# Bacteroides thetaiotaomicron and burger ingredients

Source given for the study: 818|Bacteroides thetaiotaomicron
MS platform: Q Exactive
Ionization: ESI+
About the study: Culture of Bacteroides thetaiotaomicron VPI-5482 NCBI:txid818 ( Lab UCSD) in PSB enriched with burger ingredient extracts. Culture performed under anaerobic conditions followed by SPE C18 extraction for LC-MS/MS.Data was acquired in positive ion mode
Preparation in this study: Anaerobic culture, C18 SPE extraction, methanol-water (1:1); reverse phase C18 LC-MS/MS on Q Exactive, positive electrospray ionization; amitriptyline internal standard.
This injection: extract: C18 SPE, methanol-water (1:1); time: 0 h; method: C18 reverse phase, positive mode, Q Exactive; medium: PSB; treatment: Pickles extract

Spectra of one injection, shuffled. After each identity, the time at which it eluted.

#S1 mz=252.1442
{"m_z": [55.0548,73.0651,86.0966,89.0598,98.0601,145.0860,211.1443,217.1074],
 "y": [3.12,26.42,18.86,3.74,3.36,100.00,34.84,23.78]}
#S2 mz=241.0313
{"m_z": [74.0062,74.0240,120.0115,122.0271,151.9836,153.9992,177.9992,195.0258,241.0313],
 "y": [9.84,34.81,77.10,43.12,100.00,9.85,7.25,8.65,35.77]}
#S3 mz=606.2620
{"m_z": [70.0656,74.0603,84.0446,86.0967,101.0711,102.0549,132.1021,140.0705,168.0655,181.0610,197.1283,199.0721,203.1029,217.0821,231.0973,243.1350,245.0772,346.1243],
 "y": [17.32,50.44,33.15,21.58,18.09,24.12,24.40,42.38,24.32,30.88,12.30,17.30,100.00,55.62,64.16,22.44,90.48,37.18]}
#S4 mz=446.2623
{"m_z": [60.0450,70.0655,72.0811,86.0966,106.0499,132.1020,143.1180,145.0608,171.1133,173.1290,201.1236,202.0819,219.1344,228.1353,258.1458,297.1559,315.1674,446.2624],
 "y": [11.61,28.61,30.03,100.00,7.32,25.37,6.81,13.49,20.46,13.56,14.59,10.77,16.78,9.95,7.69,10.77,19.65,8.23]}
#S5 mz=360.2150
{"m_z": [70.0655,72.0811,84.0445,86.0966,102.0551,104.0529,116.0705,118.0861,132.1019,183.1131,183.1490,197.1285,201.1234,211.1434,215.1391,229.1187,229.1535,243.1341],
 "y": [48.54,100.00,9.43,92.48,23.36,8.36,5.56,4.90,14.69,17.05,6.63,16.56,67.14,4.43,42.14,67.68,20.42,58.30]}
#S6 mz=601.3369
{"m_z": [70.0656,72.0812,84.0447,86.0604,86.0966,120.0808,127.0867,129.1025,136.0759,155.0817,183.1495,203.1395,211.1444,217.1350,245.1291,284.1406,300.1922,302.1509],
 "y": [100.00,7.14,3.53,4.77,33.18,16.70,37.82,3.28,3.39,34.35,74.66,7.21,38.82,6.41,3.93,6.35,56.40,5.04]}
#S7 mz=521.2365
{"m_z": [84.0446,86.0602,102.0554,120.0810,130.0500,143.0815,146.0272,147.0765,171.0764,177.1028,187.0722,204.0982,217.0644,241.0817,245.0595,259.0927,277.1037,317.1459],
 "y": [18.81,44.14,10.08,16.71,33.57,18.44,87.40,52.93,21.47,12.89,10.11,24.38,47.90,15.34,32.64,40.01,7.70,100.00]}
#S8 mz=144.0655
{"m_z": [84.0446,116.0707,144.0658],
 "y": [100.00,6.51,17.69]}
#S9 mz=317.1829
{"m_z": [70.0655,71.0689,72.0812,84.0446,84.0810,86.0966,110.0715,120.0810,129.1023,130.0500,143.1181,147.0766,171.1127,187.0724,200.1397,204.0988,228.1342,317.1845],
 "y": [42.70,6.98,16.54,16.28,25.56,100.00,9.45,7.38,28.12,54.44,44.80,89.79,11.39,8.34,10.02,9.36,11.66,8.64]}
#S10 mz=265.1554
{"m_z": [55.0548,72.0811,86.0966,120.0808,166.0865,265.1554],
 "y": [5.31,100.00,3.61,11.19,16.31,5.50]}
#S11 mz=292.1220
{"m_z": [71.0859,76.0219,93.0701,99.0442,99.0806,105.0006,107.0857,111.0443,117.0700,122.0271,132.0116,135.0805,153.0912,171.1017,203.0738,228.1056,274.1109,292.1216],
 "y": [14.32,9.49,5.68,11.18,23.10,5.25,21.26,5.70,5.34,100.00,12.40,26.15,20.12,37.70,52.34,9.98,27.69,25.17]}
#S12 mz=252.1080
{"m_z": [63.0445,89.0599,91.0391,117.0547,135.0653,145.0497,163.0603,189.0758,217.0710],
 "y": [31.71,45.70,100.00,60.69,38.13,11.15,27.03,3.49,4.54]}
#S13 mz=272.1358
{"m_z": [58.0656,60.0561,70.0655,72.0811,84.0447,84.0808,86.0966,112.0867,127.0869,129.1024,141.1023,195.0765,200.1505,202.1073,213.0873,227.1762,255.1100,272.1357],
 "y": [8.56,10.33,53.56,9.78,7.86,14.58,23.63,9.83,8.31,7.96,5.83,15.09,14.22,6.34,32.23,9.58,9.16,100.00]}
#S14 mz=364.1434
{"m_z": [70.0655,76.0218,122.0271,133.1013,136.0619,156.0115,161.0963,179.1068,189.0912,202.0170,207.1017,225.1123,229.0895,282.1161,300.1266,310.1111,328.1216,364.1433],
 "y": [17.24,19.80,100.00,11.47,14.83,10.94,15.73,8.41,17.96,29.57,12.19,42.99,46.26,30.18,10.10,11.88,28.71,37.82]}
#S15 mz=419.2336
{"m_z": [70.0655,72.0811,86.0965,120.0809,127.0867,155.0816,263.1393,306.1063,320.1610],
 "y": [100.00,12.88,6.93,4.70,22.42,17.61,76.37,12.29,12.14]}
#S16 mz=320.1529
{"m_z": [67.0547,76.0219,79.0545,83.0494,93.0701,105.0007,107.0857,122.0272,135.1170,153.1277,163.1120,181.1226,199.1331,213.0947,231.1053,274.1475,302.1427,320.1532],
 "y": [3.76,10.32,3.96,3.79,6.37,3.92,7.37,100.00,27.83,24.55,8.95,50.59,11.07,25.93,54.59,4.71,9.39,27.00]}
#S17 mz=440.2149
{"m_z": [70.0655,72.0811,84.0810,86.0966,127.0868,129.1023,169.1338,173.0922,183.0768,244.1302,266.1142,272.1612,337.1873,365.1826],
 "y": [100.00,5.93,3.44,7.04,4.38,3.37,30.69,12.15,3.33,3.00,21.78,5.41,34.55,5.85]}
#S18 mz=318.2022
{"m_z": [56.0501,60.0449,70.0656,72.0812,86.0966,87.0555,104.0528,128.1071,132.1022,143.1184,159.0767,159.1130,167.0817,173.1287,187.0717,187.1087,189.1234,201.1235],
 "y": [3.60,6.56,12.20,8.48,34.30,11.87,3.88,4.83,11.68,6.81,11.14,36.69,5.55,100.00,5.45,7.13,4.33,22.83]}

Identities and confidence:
S1 (252.1442): Likely formula C10H18O6 ([M+NH4]+, ion C10H22NO6+). RT = 5.6 min.
Chance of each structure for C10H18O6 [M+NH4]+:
  4-(2-hydroxypropanoyloxy)butyl 2-hydroxypropanoate, CC(O)C(=O)OCCCCOC(=O)C(C)O, p=0.07
  3-(2-hydroxypropanoyloxy)butan-2-yl 2-hydroxypropanoate, CC(O)C(=O)OC(C)C(C)OC(=O)C(C)O, p=0.04
  2-(2-hydroxypropanoyloxy)butyl 2-hydroxypropanoate, CCC(COC(=O)C(C)O)OC(=O)C(C)O, p=0.03
  none of these, p=0.86
Annotated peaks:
  73.0651 C4H9O+
  145.0860 C7H13O3+
  217.1074 C10H17O5+ loss of H2O + NH3
S2 (241.0313): [M+H]+, C6H12N2O4S2, NC(CSSCC(N)C(=O)O)C(=O)O, Cystine [level 2]. RT = 1.1 min.
Annotated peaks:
  74.0062 C2H4NS+
  74.0240 C2H4NO2+
  120.0115 C3H6NO2S+
  122.0271 C3H8NO2S+
  151.9836 C3H6NO2S2+ loss of C3H7NO2
  153.9992 C3H8NO2S2+ loss of C3H5NO2
  177.9992 C5H8NO2S2+ loss of CH5NO2
  195.0258 C5H11N2O2S2+ loss of CH2O2
  241.0313 precursor
S3 (606.2620): Likely formula C24H39N5O13 ([M+H]+, ion C24H40N5O13+). Likely class: Carboxylic acids and derivatives. RT = 3.4 min.
Annotated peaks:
  70.0656 C4H8N+
  74.0603 C3H8NO+
  84.0446 C4H6NO+
  86.0967 C5H12N+
  101.0711 C4H9N2O+
  102.0549 C4H8NO2+
  132.1021 C6H14NO2+
  140.0705 C7H10NO2+
  168.0655 C8H10NO3+
  181.0610 C8H9N2O3+
  197.1283 C10H17N2O2+
  199.0721 C8H11N2O4+
  203.1029 C8H15N2O4+
  217.0821 C8H13N2O5+
  231.0973 C9H15N2O5+
  243.1350 C11H19N2O4+
  245.0772 C9H13N2O6+
  346.1243 C13H20N3O8+
S4 (446.2623): Likely formula C19H35N5O7 ([M+H]+, ion C19H36N5O7+). Likely class: Polypeptides. RT = 3.9 min.
Annotated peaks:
  60.0450 C2H6NO+
  70.0655 C4H8N+
  72.0811 C4H10N+
  86.0966 C5H12N+
  106.0499 C3H8NO3+
  132.1020 C6H14NO2+
  143.1180 C7H15N2O+
  145.0608 C5H9N2O3+
  171.1133 C8H15N2O2+
  173.1290 C8H17N2O2+
  201.1236 C9H17N2O3+
  202.0819 C7H12N3O4+
  219.1344 C9H19N2O4+
  228.1353 C10H18N3O3+
  258.1458 C11H20N3O4+
  297.1559 C13H21N4O4+
  315.1674 C13H23N4O5+
  446.2624 precursor
S5 (360.2150): Likely formula C16H29N3O6 ([M+H]+, ion C16H30N3O6+). RT = 4.1 min.
Chance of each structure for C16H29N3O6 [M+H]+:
  Val-Glu-Leu, CC(C)CC(NC(=O)C(CCC(=O)O)NC(=O)C(N)C(C)C)C(=O)O, p=0.06
  Glu-Val-Leu, CC(C)CC(NC(=O)C(NC(=O)C(N)CCC(=O)O)C(C)C)C(=O)O, p=0.04
  none of these, p=0.90
Annotated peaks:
  70.0655 C4H8N+
  72.0811 C4H10N+
  84.0445 C4H6NO+
  86.0966 C5H12N+
  102.0551 C4H8NO2+
  116.0705 C5H10NO2+
  118.0861 C5H12NO2+
  132.1019 C6H14NO2+
  183.1131 C9H15N2O2+
  183.1490 C10H19N2O+
  197.1285 C10H17N2O2+
  201.1234 C9H17N2O3+
  211.1434 C11H19N2O2+
  215.1391 C10H19N2O3+
  229.1187 C10H17N2O4+
  243.1341 C11H19N2O4+
S6 (601.3369): Ion formula C30H45N6O7+; adduct and structure open. Likely class: Polypeptides. RT = 6.0 min.
Annotated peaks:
  70.0656 C4H8N+
  72.0812 C4H10N+
  86.0604 C4H8NO+
  86.0966 C5H12N+
  120.0808 C8H10N+
  127.0867 C6H11N2O+
  155.0817 C7H11N2O2+
  183.1495 C10H19N2O+
  203.1395 C9H19N2O3+
  211.1444 C11H19N2O2+
  284.1406 C16H18N3O2+
  300.1922 C14H26N3O4+
  302.1509 C16H20N3O3+
S7 (521.2365): Likely formula C23H32N6O8 ([M+H]+, ion C23H33N6O8+). Likely class: Carboxylic acids and derivatives. RT = 2.7 min.
Chance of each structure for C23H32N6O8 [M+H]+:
  NCC(=O)NC(Cc1ccccc1)C(=O)N1CC(O)CC1C(=O)NCC(=O)NC(CCC(N)=O)C(=O)O (in silico), p=0.18
  none of these, p=0.82
Annotated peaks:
  84.0446 C4H6NO+
  86.0602 C4H8NO+
  102.0554 C4H8NO2+
  120.0810 C8H10N+
  130.0500 C5H8NO3+
  143.0815 C6H11N2O2+
  147.0765 C5H11N2O3+
  171.0764 C7H11N2O3+
  177.1028 C10H13N2O+
  204.0982 C7H14N3O4+
  217.0644 C16H9O+
  241.0817 C10H13N2O5+
  245.0595 C17H9O2+
  259.0927 C10H15N2O6+
  317.1459 C12H21N4O6+
S8 (144.0655): Ion formula C6H10NO3+; adduct and structure open. RT = 2.1 min.
Chance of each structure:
  Methyl L-pyroglutamate, COC(=O)C1CCC(O)=N1 as [M+H]+, p=0.37
  Glutamic acid gamma methyl ester, COC(=O)CCC(N)C(=O)O as [M+H-H2O]+, p=0.05
  methyl glutamate, COC(=O)C(N)CCC(=O)O as [M+H-H2O]+, p=0.04
  none of these, p=0.54
Annotated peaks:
  84.0446 C4H6NO+ loss of C2H4O2
  116.0707 C5H10NO2+ loss of CO
  144.0658 precursor
S9 (317.1829): Likely formula C13H24N4O5 ([M+H]+, ion C13H25N4O5+). RT = 1.5 min.
Chance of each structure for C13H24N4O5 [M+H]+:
  Gly-Leu-Gln, CC(C)CC(NC(=O)CN)C(=O)NC(CCC(N)=O)C(=O)O, p=0.16
  Gly-Ile-Gln, CCC(C)C(NC(=O)CN)C(=O)NC(CCC(N)=O)C(=O)O, p=0.12
  none of these, p=0.72
Annotated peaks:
  70.0655 C4H8N+
  72.0812 C4H10N+
  84.0446 C4H6NO+
  84.0810 C5H10N+
  86.0966 C5H12N+
  110.0715 C5H8N3+
  120.0810 C8H10N+
  129.1023 C6H13N2O+
  130.0500 C5H8NO3+
  143.1181 C7H15N2O+
  147.0766 C5H11N2O3+
  171.1127 C8H15N2O2+
  187.0724 C7H11N2O4+
  200.1397 C9H18N3O2+
  204.0988 C7H14N3O4+
  228.1342 C10H18N3O3+ loss of C3H7NO2
  317.1845 precursor
S10 (265.1554): Valylphenylalanine, C14H20N2O3, [M+H]+, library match (level 2). SMILES OC(=O)C(Cc1ccccc1)NC(=O)C(N)C(C)C. RT = 3.0 min.
Annotated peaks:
  55.0548 C4H7+
  72.0811 C4H10N+ valine immonium
  120.0808 C8H10N+ phenylalanine immonium
  166.0865 C9H12NO2+ loss of C5H9NO
  265.1554 precursor
S11 (292.1220): Likely formula C12H21NO5S ([M+H]+, ion C12H22NO5S+). RT = 6.1 min.
Annotated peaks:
  71.0859 C5H11+
  76.0219 C2H6NS+
  93.0701 C7H9+
  99.0442 C5H7O2+
  99.0806 C6H11O+
  105.0006 C3H5O2S+
  107.0857 C8H11+
  111.0443 C6H7O2+
  117.0700 C9H9+
  122.0271 C3H8NO2S+
  132.0116 C4H6NO2S+
  135.0805 C9H11O+
  153.0912 C9H13O2+
  171.1017 C9H15O3+
  203.0738 C9H15O3S+ loss of C3H7NO2
  228.1056 C11H18NO2S+ loss of CH2O2 + H2O
  274.1109 C12H20NO4S+ loss of H2O
  292.1216 precursor
S12 (252.1080): Ion formula C9H18NO7+; adduct and structure open. Likely class: Carboxylic acids and derivatives. RT = 5.0 min.
Annotated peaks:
  63.0445 C2H7O2+
  89.0599 C4H9O2+
  91.0391 C3H7O3+
  117.0547 C5H9O3+
  135.0653 C5H11O4+
  145.0497 C6H9O4+
  163.0603 C6H11O5+ loss of C3H7NO2
  217.0710 C9H13O6+ loss of H2O + NH3
S13 (272.1358): Ion formula probably C10H18N5O4+. RT = 3.9 min.
Annotated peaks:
  58.0656 C3H8N+
  70.0655 C4H8N+
  72.0811 C4H10N+
  84.0447 C4H6NO+
  84.0808 C5H10N+
  86.0966 C5H12N+
  112.0867 C5H10N3+
  127.0869 C6H11N2O+
  129.1024 C6H13N2O+
  141.1023 C7H13N2O+
  195.0765 C9H11N2O3+ loss of CH7N3O
  200.1505 C8H18N5O+ loss of C2O3
  213.0873 C9H13N2O4+ loss of CH5N3
  255.1100 C10H15N4O4+ loss of NH3
  272.1357 precursor
S14 (364.1434): Likely formula C15H25NO7S ([M+H]+, ion C15H26NO7S+). RT = 5.9 min.
Annotated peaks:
  70.0655 C4H8N+
  76.0218 C2H6NS+
  122.0271 C3H8NO2S+
  133.1013 C10H13+
  156.0115 C6H6NO2S+
  161.0963 C11H13O+
  179.1068 C11H15O2+
  189.0912 C12H13O2+
  202.0170 C7H8NO4S+
  207.1017 C12H15O3+
  225.1123 C12H17O4+
  229.0895 C11H17O3S+
  282.1161 C14H20NO3S+ loss of CH6O4
  300.1266 C14H22NO4S+ loss of CH2O2 + H2O
  310.1111 C15H20NO4S+ loss of 3 H2O
  328.1216 C15H22NO5S+ loss of 2 H2O
  364.1433 precursor
S15 (419.2336): Formula C26H30N2O3 ([M+H]+), rings plus double bonds: 13. No structure assigned. RT = 5.2 min.
Annotated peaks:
  70.0655 C4H8N+
  72.0811 C4H10N+
  86.0965 C5H12N+
  120.0809 C8H10N+
  127.0867 C6H11N2O+
  155.0816 C7H11N2O2+
  263.1393 C14H19N2O3+
S16 (320.1529): Likely formula C14H25NO5S ([M+H]+, ion C14H26NO5S+). Likely class: Carboxylic acids and derivatives. RT = 6.0 min.
Chance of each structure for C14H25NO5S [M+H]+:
  NC(CSC(CC=O)CCCCCCCC(=O)O)C(=O)O (in silico), p=0.08
  NC(CSCCC(=O)CCCCCCCC(=O)O)C(=O)O (in silico), p=0.05
  none of these, p=0.87
Annotated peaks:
  76.0219 C2H6NS+
  93.0701 C7H9+
  107.0857 C8H11+
  122.0272 C3H8NO2S+
  135.1170 C10H15+
  153.1277 C10H17O+
  163.1120 C11H15O+
  181.1226 C11H17O2+
  199.1331 C11H19O3+
  213.0947 C11H17O2S+
  231.1053 C11H19O3S+ loss of C3H7NO2
  274.1475 C13H24NO3S+ loss of CH2O2
  302.1427 C14H24NO4S+ loss of H2O
  320.1532 precursor
S17 (440.2149): Likely formula C19H29N5O7 ([M+H]+, ion C19H30N5O7+). RT = 4.1 min.
Chance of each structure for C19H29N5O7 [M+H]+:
  CC(C)C(NC(=O)C1CCCN1C(=O)CNC(=O)C1CCC(=O)N1)C(=O)NCC(=O)O (in silico), p=0.22
  none of these, p=0.78
Annotated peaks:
  70.0655 C4H8N+
  72.0811 C4H10N+
  86.0966 C5H12N+
  127.0868 C6H11N2O+
  169.1338 C9H17N2O+
  173.0922 C7H13N2O3+
  266.1142 C12H16N3O4+
  272.1612 C12H22N3O4+
  337.1873 C16H25N4O4+
  365.1826 C17H25N4O5+ loss of C2H5NO2
S18 (318.2022): Likely formula C14H27N3O5 ([M+H]+, ion C14H28N3O5+). RT = 2.8 min.
Chance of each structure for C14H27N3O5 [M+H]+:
  Ser-Ile-Val, CCC(C)C(NC(=O)C(N)CO)C(=O)NC(C(=O)O)C(C)C, p=0.35
  Ser-Leu-Val, CC(C)CC(NC(=O)C(N)CO)C(=O)NC(C(=O)O)C(C)C, p=0.11
  none of these, p=0.54
Annotated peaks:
  60.0449 C2H6NO+
  70.0656 C4H8N+
  72.0812 C4H10N+
  86.0966 C5H12N+
  87.0555 C3H7N2O+
  128.1071 C7H14NO+
  132.1022 C6H14NO2+
  143.1184 C7H15N2O+
  159.0767 C6H11N2O3+
  159.1130 C7H15N2O2+
  167.0817 C8H11N2O2+
  173.1287 C8H17N2O2+
  187.0717 C7H11N2O4+
  187.1087 C8H15N2O3+
  189.1234 C8H17N2O3+
  201.1235 C9H17N2O3+
